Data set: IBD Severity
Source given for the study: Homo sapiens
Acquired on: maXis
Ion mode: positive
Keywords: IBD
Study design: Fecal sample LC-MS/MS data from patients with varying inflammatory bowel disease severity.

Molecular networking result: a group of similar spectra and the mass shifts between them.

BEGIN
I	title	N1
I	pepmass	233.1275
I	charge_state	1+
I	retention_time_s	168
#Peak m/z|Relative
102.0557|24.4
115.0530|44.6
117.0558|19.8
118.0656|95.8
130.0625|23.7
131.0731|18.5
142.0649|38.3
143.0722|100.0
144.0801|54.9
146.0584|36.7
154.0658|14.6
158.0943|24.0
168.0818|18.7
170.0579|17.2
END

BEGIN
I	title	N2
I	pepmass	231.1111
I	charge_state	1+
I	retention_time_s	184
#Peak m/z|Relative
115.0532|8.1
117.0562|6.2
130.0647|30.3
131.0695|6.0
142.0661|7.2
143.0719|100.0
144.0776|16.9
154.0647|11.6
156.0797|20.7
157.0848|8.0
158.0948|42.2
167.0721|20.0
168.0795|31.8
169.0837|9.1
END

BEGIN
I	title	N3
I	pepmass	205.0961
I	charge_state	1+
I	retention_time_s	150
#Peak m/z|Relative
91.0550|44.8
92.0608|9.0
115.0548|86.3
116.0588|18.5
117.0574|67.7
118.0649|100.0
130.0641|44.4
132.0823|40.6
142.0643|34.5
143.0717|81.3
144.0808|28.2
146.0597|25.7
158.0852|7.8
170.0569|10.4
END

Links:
N1 - N3: 28.0314 (+C2H4)
N2 - N3: 26.0149 (+C2H2)

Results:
N3: Putatively Tryptophan (C11H12N2O2, [M+H]+): NC(Cc1c[nH]c2ccccc12)C(=O)O
N1: Likely formula C13H16N2O2 ([M+H]+, ion C13H17N2O2+). Estimated probability 0.96.
N2: Neutral formula C13H14N2O2 ([M+H]+); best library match Tetrahydroharman-3-carboxylic acid, SMILES CC1NC(C(=O)O)Cc2c1[nH]c1ccccc21. Class: Harmala alkaloids.
